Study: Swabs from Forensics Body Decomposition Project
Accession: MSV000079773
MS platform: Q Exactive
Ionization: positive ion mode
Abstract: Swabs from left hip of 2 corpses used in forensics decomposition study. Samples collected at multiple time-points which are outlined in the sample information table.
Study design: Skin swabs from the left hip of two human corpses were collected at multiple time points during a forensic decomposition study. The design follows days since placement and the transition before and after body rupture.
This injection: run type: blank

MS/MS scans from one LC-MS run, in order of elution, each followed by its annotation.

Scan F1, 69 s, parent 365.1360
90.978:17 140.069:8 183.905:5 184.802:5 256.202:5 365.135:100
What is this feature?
Not annotated.

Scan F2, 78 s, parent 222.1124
79.056:4[C6H7+] 84.961:3 89.061:4 91.055:15[C7H7+] 93.071:6[C7H9+] 113.965:4 118.042:4 119.049:45[C8H7O+] 121.067:5 135.046:11[C8H7O2+] 137.965:3 141.959:3 155.977:17 156.985:6 159.971:2 163.039:15[C9H7O3+] 163.078:5 165.054:9[C9H9O3+] 176.981:11 177.959:9 178.122:48[C11H16NO+] 179.128:5 194.992:3 199.997:15 200.921:2 200.975:16 218.931:3 222.112:100[C12H16NO3+ (precursor)]
What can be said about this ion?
Composition C12H16NO3+; not identified further. (p = 0.96)

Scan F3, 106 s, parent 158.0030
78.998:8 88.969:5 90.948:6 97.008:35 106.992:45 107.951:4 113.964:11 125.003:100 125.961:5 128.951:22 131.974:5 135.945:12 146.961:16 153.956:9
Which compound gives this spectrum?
No annotation.

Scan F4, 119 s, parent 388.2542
87.045:9[C4H7O2+] 89.060:100[C4H9O2+] 90.064:4 133.086:64[C6H13O3+] 134.090:6 149.025:5 164.062:4 170.790:4 177.114:24 178.191:4 364.913:6 365.906:5 371.227:37[C16H35O9+] 372.237:7
What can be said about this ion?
Composition C16H38NO9+; not identified further. (p = 0.99)

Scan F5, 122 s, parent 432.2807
87.046:5[C4H7O2+] 89.060:100[C4H9O2+] 133.086:80[C6H13O3+] 134.090:8 177.115:26 181.174:4 209.953:5 381.047:5 396.436:4 415.261:19
Identity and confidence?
Composition C18H42NO10+; not identified further. (p = 1.00)

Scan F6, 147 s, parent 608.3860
87.045:14[C4H7O2+] 89.061:100[C4H9O2+] 91.058:5 99.964:3 133.086:65[C6H13O3+] 177.114:24 236.138:4 239.097:5 285.013:7 299.065:7 355.075:15 591.365:5[C26H55O14+]
What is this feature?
Composition C26H58NO14+; not identified further. Likely class: Organooxygen compounds. (p = 0.99)

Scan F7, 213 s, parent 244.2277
83.086:7[C6H11+] 86.097:5[C5H12N+] 114.128:10[C7H16N+] 128.144:16[C8H18N+] 198.221:85[C13H28N+] 199.225:12 240.910:5 244.227:100[C14H30NO2+ (precursor)]
What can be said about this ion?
C14H30NO2+; most likely C14H29NO2 as [M+H]+. No structure assigned. (p = 0.96)

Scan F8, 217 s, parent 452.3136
79.055:1 83.087:1 86.097:2[C5H12N+] 93.071:1 95.062:2[C5H7N2+] 97.102:2[C7H13+] 98.986:2 110.072:37[C5H8N3+] 111.057:4 111.076:2 112.089:4 119.086:1 125.098:3[C8H13O+] 156.077:24[C6H10N3O2+] 157.063:5 157.083:2 301.145:1 388.297:1 406.305:22[C23H40N3O3+] 407.310:8 408.326:1 413.266:18 452.311:100[C24H42N3O5+ (precursor)]
What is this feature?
C24H42N3O5+; most likely C24H41N3O5 as [M+H]+. No structure assigned. (p = 0.91).
Structure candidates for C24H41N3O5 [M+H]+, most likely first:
  O=C(O)CCCCCCCCCCCCCCCCC(=O)NC(Cc1cnc[nH]1)C(=O)O (in silico) 12%
  O=C(CCCCCCCC1OC1CCCCCCCCO)NC(Cc1cnc[nH]1)C(=O)O (in silico) 4%
  other 84%

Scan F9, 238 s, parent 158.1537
88.969:1 90.948:1 97.008:2 102.092:37[C5H12NO+] 103.095:2 106.992:2 113.964:2 125.003:5 128.951:4 135.945:2 146.961:3 153.956:1 158.154:100[C9H20NO+ (precursor)]
What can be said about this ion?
C9H20NO+; most likely C9H19NO as [M+H]+. No structure assigned. (p = 0.97)

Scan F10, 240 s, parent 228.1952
81.070:47[C6H9+] 83.086:40[C6H11+] 86.098:9[C5H12N+] 93.071:13[C7H9+] 95.086:100[C7H11+] 96.090:11 97.066:8[C6H9O+] 97.102:32[C7H13+] 105.071:9[C8H9+] 107.087:10[C8H11+] 109.101:65[C8H13+] 111.081:15[C7H11O+] 116.145:25[C7H18N+] 119.086:17[C9H11+] 123.118:9[C9H15+] 133.101:23[C10H13+] 137.098:9 147.117:14[C11H15+] 148.089:15 149.135:9 151.150:12 163.943:9 175.148:75[C13H19+] 176.154:13 193.159:27[C13H21O+] 211.172:13 212.065:19 228.198:22[C13H26NO2+ (precursor)]
Identity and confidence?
Composition C13H26NO2+; not identified further. (p = 1.00)

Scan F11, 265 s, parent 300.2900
81.071:10[C6H9+] 83.087:10[C6H11+] 84.082:4[C5H10N+] 85.102:9[C6H13+] 86.097:15[C5H12N+] 89.061:17 93.071:5[C7H9+] 95.087:10[C7H11+] 97.066:3 97.103:10[C7H13+] 107.086:6[C8H11+] 109.103:10[C8H13+] 114.068:4 121.103:8[C9H13+] 125.097:3 133.087:8 135.118:8[C10H15+] 153.129:4 186.224:9 187.228:10 240.196:4 240.232:100[C15H30NO+] 241.238:8 242.250:4[C15H32NO+] 247.245:5 265.255:3 283.180:9 300.290:68[C18H38NO2+ (precursor)]
What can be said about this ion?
Composition C18H38NO2+; not identified further. (p = 0.97)

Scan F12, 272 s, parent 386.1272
84.082:3[C5H10N+] 86.097:5[C5H12N+] 89.061:2 95.087:2[C7H11+] 106.066:5[C7H8N+] 108.046:5[C6H6NO+] 133.087:2 154.944:2 156.013:8 157.049:2 172.952:4 214.088:2[C13H12NO2+] 215.096:3[C8H15N4OS+] 229.087:3[C14H13O3+] 229.108:44[C12H13N4O+] 230.115:21 231.124:23[C12H15N4O+] 232.130:3 245.108:3 293.070:5 311.085:3[C17H15N2O2S+] 320.150:5[C18H18N5O+] 323.129:11 341.140:17 386.128:100[C18H20N5O3S+ (precursor)]
Identity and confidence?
C18H20N5O3S+; most likely C18H19N5O3S as [M+H]+. No structure assigned. (p = 0.94).
Structure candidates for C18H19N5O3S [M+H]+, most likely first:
  Nc1ccc(S(=O)(=O)Nc2nc3ccccc3nc2N2CCOCC2)cc1 11%
  other 89%

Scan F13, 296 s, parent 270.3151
85.102:2[C6H13+] 102.128:2[C6H16N+] 158.190:1[C10H24N+] 184.205:1 186.221:16[C12H28N+] 187.225:2 270.315:100[C18H40N+ (precursor)]
Which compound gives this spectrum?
Composition C18H40N+; not identified further. (p = 1.00)

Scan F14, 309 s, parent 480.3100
81.071:14[C6H9+] 83.087:17[C6H11+] 84.081:9[C5H10N+] 86.097:20[C5H12N+] 89.061:6[C4H9O2+] 93.071:5[C7H9+] 95.086:12[C7H11+] 97.102:9[C7H13+] 98.984:14[H4O4P+] 104.107:22[C5H14NO+] 107.087:7[C8H11+] 109.103:10[C8H13+] 121.101:8[C9H13+] 124.938:11 125.001:5[C2H6O4P+] 135.119:7[C10H15+] 149.134:4 184.073:11[C5H15NO4P+] 308.294:30[C20H38NO+] 309.304:10 310.313:4[C20H40NO+] 311.139:4 339.289:100[C21H39O3+] 340.292:30
Identity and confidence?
Composition C23H47NO7P+; not identified further. (p = 1.00)

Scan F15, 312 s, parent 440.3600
81.071:4 83.086:5[C6H11+] 84.082:3 85.102:23[C6H13+] 86.097:6 87.045:3 89.060:100[C4H9O2+] 90.065:5 95.087:3 99.118:3 107.072:3 117.092:4 133.086:53[C6H13O3+] 134.091:5 141.164:5[C10H21+] 177.112:17[C8H17O4+] 229.216:10[C14H29O2+] 273.247:5 283.175:14[C12H27O7+] 423.332:25[C22H47O7+] 424.335:8
What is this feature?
C22H50NO7+; most likely C22H46O7 as [M+NH4]+. No structure assigned. Likely class: Organooxygen compounds. (p = 0.99).
Structure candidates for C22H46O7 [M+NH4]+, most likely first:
  CCCCCCCCCCOCCOCCOCCOCCOCCOCCO 45%
  CC(C)CCCCCCCOCCOCCOCCOCCOCCOCCO 6%
  other 49%

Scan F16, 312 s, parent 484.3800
81.071:10[C6H9+] 83.086:14[C6H11+] 84.082:8 85.030:8[C4H5O2+] 85.102:27[C6H13+] 86.097:16 87.045:8[C4H7O2+] 89.060:100[C4H9O2+] 93.071:3 95.086:13[C7H11+] 97.103:6[C7H13+] 98.986:7 104.107:15 109.103:6[C8H13+] 125.001:9 133.086:62[C6H13O3+] 155.011:4 177.114:21 184.075:10 229.216:10[C14H29O2+] 273.247:6 313.273:34 314.283:6 327.207:8 446.286:11 447.352:6 467.358:15[C24H51O8+] 468.366:6
What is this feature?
Composition C24H54NO8+; not identified further. (p = 1.00)

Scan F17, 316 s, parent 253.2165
79.056:11[C6H7+] 81.070:94[C6H9+] 83.086:42[C6H11+] 85.102:13[C6H13+] 93.070:18[C7H9+] 95.086:100[C7H11+] 97.102:39[C7H13+] 107.086:17[C8H11+] 109.101:77[C8H13+] 111.081:10[C7H11O+] 111.118:20[C8H15+] 119.086:10[C9H11+] 121.103:22[C9H13+] 123.117:38[C9H15+] 127.112:17 133.101:13[C10H13+] 135.117:22[C10H15+] 137.134:18 141.127:13 147.117:11 149.132:13[C11H17+] 151.148:10[C11H19+] 161.132:10 207.210:17 217.198:29 219.211:11 235.205:19[C16H27O+] 253.215:15[C16H29O2+ (precursor)]
Which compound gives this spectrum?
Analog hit: FA 20:2 | [M+H]+ | delta -56.0626 | -C4H8. 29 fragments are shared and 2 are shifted. Ion C16H29O2+, neutral C16H28O2. Most simply C4H8 fewer (shorter chain), position undetermined. The formula is firmer than the structure.

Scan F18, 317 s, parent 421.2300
81.071:3 83.087:2 84.082:3 86.097:3 95.086:4 97.103:2 98.985:22 109.103:2 141.090:2[C8H13O2+] 146.982:37[C2H5NaO4P+] 184.076:2 203.044:8[C6H13NaO4P+] 221.055:11[C6H15NaO5P+] 321.109:1 321.143:29[C12H27NaO6P+] 322.148:5 377.231:4 421.232:100[C18H39NaO7P+ (precursor)]
Annotation?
Tentative: Tri(butoxyethyl)phosphate (C18H39O7P, [M+Na]+), CCCCOCCOP(=O)(OCCOCCCC)OCCOCCCC, or a close isomer.

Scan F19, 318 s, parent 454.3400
81.071:11[C6H9+] 83.087:12[C6H11+] 84.082:11 85.029:16[C4H5O2+] 85.103:27[C6H13+] 86.097:21 89.060:100[C4H9O2+] 91.055:4 93.071:5[C7H9+] 95.086:19[C7H11+] 97.102:5[C7H13+] 98.985:56 100.990:4 107.087:5[C8H11+] 109.103:14[C8H13+] 114.068:3 117.092:5[C6H13O2+] 133.086:64[C6H13O3+] 149.134:3 177.112:17[C8H17O4+] 184.076:5 215.203:5[C13H27O2+] 283.174:24[C12H27O7+] 301.146:3 409.315:31[C21H45O7+] 410.325:8 413.266:19 414.276:4
Which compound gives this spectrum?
Composition C22H48NO8+; not identified further. (p = 0.98)

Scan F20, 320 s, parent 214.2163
83.087:1 85.102:2[C6H13+] 95.087:1[C7H11+] 99.081:2[C6H11O+] 109.103:1 116.144:1[C7H18N+] 130.123:18[C7H16NO+] 131.126:2 144.140:1 214.216:100[C13H28NO+ (precursor)]
Which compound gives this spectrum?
C13H28NO+; most likely C13H27NO as [M+H]+. No structure assigned. (p = 0.99)

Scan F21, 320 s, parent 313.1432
91.055:100[C7H7+] 92.058:9 149.023:47[C8H5O3+] 149.059:4 150.027:5 268.300:5
What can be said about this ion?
[M+H]+ of C19H20O4: Benzyl butyl phthalate, CCCCOC(=O)c1ccccc1C(=O)OCc1ccccc1, or an isomer much like it. (p = 0.93).
Structure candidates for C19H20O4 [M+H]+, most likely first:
  Benzyl butyl phthalate, CCCCOC(=O)c1ccccc1C(=O)OCc1ccccc1 93%
  other 7%

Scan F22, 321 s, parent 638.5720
81.070:34[C6H9+] 83.086:26[C6H11+] 86.098:7 87.045:15[C4H7O2+] 89.060:50 93.070:14[C7H9+] 95.086:33[C7H11+] 97.102:19[C7H13+] 107.087:8[C8H11+] 109.101:21[C8H13+] 111.118:8[C8H15+] 121.101:22[C9H13+] 123.118:7[C9H15+] 133.086:28 135.117:20[C10H15+] 149.135:10 177.112:12 199.097:6[C10H15O4+] 265.253:8[C18H33O+] 311.300:8 339.289:100[C21H39O3+] 340.292:23 411.145:6 451.470:7 553.297:10 559.382:10 603.532:10[C39H71O4+] 638.574:97[C39H76NO5+ (precursor)]
Annotation?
Head-group and chain ions give diacylglycerol: DG 18:1_18:1, C39H72O5, [M+NH4]+.
